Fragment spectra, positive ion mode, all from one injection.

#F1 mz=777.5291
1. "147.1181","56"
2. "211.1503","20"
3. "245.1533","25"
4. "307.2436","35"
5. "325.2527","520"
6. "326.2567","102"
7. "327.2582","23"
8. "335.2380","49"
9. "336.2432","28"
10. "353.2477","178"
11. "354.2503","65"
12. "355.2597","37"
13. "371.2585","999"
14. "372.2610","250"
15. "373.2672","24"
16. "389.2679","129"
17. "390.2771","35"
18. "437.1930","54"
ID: Ion formula C48H73O8+; adduct and structure open. Likely class: Steroids and steroid derivatives. RT 3.1 min.
Peak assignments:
- 389.2679: C24H37O4+
- 371.2585: C24H35O3+
- 353.2477: C24H33O2+
- 335.2380: C24H31O+
- 325.2527: C23H33O+
- 147.1181: C11H15+

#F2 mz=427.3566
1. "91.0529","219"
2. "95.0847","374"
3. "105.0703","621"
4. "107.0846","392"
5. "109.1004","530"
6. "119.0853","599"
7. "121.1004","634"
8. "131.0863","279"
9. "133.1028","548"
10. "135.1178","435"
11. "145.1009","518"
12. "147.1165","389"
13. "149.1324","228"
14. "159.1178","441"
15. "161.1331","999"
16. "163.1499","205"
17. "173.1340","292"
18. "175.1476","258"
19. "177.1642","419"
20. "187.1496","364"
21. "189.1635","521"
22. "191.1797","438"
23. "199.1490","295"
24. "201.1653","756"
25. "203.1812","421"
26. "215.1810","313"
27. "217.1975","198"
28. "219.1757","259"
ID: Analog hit: 3-Hydroxy-11-ursen-28,13-olide | CC1CCC23CCC4(C)C5(C)CCC6C(C)(C)C(O)CCC6(C)C5C=CC4(OC2=O)C3C1C | [M+H]+ | delta -27.9949 | -CO. Ion C29H47O2+, neutral C29H46O2. The link is tentative. RT 3.5 min.
Peak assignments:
- 219.1757: C15H23O+
- 215.1810: C16H23+
- 203.1812: C15H23+
- 201.1653: C15H21+
- 191.1797: C14H23+
- 189.1635: C14H21+
- 187.1496: C14H19+
- 177.1642: C13H21+
- 175.1476: C13H19+
- 173.1340: C13H17+
- 161.1331: C12H17+
- 159.1178: C12H15+
- 149.1324: C11H17+
- 147.1165: C11H15+
- 145.1009: C11H13+
- 135.1178: C10H15+
- 131.0863: C10H11+
- 121.1004: C9H13+
- 119.0853: C9H11+
- 109.1004: C8H13+
- 107.0846: C8H11+
- 105.0703: C8H9+
- 95.0847: C7H11+

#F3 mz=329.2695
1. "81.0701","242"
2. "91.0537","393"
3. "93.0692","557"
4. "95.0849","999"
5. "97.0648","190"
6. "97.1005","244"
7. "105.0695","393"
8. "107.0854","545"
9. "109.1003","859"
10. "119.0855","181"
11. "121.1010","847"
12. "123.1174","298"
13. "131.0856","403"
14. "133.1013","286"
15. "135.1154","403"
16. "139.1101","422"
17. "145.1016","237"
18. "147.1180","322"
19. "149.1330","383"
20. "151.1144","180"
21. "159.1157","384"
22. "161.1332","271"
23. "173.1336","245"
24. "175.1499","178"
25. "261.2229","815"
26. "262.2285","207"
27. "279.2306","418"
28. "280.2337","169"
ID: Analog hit: 8-hydroxy-8-(3-octyloxiran-2-yl)octanoic acid | CCCCCCCCC1OC1C(O)CCCCCCC(=O)O | [M+H]+ | delta +14.0157 | +CH2. So [M+H]+ of C19H36O4. Treat the relationship as a lead only. RT 3.7 min.
Peak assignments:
- 279.2306: C18H31O2+ (CH6O2 lost)
- 261.2229: C18H29O+ (CH8O3 lost)
- 173.1336: C13H17+
- 161.1332: C12H17+
- 149.1330: C11H17+
- 147.1180: C11H15+
- 145.1016: C11H13+
- 131.0856: C10H11+
- 123.1174: C9H15+
- 121.1010: C9H13+
- 119.0855: C9H11+
- 109.1003: C8H13+
- 107.0854: C8H11+
- 105.0695: C8H9+
- 97.1005: C7H13+
- 97.0648: C6H9O+
- 95.0849: C7H11+
- 93.0692: C7H9+
- 91.0537: C7H7+
- 81.0701: C6H9+

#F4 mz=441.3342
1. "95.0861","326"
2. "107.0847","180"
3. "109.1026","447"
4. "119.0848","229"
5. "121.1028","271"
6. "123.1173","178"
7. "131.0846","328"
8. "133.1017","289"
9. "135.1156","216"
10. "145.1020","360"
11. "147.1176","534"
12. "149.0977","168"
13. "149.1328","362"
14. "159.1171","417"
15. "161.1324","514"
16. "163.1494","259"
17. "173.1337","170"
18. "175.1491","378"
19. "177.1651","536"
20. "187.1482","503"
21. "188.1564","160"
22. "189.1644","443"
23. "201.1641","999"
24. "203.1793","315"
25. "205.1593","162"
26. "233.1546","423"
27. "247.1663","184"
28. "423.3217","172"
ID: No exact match. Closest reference: arjunic acid, CC1(C)CCC2(C(=O)O)CCC3(C)C(=CCC4C5(C)CC(O)C(O)C(C)(C)C5CCC43C)C2C1O ([M+H-H2O]+ 471.3469), shifted by -30.0106 (-CH2O). That gives C29H45O3+. The scaffold is a hypothesis. RT 4.1 min.
Peak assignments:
- 205.1593: C14H21O+
- 203.1793: C15H23+
- 201.1641: C15H21+
- 189.1644: C14H21+
- 188.1564: C14H20+•
- 187.1482: C14H19+
- 177.1651: C13H21+
- 175.1491: C13H19+
- 173.1337: C13H17+
- 163.1494: C12H19+
- 161.1324: C12H17+
- 159.1171: C12H15+
- 149.1328: C11H17+
- 147.1176: C11H15+
- 145.1020: C11H13+
- 123.1173: C9H15+
- 119.0848: C9H11+
- 109.1026: C8H13+
- 107.0847: C8H11+
- 95.0861: C7H11+

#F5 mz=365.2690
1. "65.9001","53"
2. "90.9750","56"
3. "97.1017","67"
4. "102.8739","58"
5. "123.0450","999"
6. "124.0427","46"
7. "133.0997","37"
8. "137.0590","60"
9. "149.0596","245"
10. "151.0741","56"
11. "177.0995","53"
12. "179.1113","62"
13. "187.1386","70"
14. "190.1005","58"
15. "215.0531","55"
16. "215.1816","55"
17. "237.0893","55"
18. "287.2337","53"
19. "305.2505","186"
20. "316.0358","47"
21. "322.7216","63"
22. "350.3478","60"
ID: Ion formula C22H37O4+; adduct and structure open. RT 4.8 min.
Peak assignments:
- 305.2505: C20H33O2+ (C2H4O2 lost)
- 215.1816: C16H23+
- 149.0596: C9H9O2+
- 137.0590: C8H9O2+
- 123.0450: C7H7O2+
- 97.1017: C7H13+

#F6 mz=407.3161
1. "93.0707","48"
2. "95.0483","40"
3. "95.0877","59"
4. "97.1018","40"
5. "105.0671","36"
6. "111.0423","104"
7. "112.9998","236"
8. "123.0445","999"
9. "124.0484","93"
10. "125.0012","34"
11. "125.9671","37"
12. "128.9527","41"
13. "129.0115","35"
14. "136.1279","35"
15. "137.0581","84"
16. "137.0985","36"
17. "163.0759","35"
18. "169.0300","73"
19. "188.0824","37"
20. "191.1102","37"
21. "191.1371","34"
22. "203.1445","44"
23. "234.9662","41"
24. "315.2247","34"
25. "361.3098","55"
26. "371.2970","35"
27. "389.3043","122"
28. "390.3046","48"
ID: Likely formula C25H42O4 ([M+H]+, ion C25H43O4+). RT 5.1 min.
Candidates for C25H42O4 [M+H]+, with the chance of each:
- O=C(O)CCCCCCCCCCCCCCCCCCc1cc(O)cc(O)c1 (in silico) (0.11)
- none of these (0.89)
Peak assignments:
- 389.3043: C25H41O3+ (H2O lost)
- 361.3098: C24H41O2+ (CH2O2 lost)
- 203.1445: C14H19O+
- 123.0445: C7H7O2+
- 93.0707: C7H9+

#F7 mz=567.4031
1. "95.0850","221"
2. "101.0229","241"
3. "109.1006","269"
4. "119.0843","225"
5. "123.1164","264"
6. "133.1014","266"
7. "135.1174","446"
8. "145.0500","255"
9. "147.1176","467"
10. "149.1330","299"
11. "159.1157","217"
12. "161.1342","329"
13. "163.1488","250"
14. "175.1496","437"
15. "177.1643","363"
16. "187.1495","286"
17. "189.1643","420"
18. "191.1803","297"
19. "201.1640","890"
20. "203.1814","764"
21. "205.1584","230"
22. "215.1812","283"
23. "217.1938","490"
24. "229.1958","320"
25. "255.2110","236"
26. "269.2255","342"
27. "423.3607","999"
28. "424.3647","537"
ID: Ion formula C36H55O5+; adduct and structure open. Likely class: Prenol lipids. RT 5.3 min.
Peak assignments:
- 423.3607: C30H47O+
- 269.2255: C20H29+
- 255.2110: C19H27+
- 229.1958: C17H25+
- 215.1812: C16H23+
- 205.1584: C14H21O+
- 203.1814: C15H23+
- 201.1640: C15H21+
- 191.1803: C14H23+
- 189.1643: C14H21+
- 187.1495: C14H19+
- 177.1643: C13H21+
- 175.1496: C13H19+
- 163.1488: C12H19+
- 149.1330: C11H17+
- 147.1176: C11H15+
- 145.0500: C6H9O4+
- 135.1174: C10H15+
- 123.1164: C9H15+
- 109.1006: C8H13+
- 101.0229: C4H5O3+
- 95.0850: C7H11+

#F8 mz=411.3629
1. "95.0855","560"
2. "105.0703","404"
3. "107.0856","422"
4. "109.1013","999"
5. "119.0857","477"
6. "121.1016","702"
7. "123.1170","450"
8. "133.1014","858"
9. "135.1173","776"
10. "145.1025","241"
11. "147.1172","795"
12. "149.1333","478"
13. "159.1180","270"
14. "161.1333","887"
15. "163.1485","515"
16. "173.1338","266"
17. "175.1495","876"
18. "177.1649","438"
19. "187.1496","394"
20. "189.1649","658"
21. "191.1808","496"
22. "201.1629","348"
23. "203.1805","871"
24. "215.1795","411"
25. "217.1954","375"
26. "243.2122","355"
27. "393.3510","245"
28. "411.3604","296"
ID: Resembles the [M+H]+ spectrum of Soyaspongenol C (CC1(C)C=CC2(C)CCC3(C)C(=CCC4C5(C)CCC(O)C(C)(CO)C5CCC43C)C2C1, m/z 441.3727); the precursor differs by -CH2O. Likely C29H46O, observed as [M+H]+. Treat the relationship as a lead only. RT 5.7 min.
Peak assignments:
- 411.3604: precursor
- 393.3510: C29H45+ (H2O lost)
- 217.1954: C16H25+
- 215.1795: C16H23+
- 203.1805: C15H23+
- 201.1629: C15H21+
- 191.1808: C14H23+
- 189.1649: C14H21+
- 187.1496: C14H19+
- 177.1649: C13H21+
- 175.1495: C13H19+
- 173.1338: C13H17+
- 163.1485: C12H19+
- 161.1333: C12H17+
- 159.1180: C12H15+
- 149.1333: C11H17+
- 147.1172: C11H15+
- 145.1025: C11H13+
- 135.1173: C10H15+
- 123.1170: C9H15+
- 121.1016: C9H13+
- 119.0857: C9H11+
- 109.1013: C8H13+
- 107.0856: C8H11+
- 105.0703: C8H9+
- 95.0855: C7H11+

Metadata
Organism: Mus musculus
Mass spectrometer: impact
Material: feces
Genotype: ApoE knockout
Study: ApoE-Knockout Mice Hypoxia Antibiotics
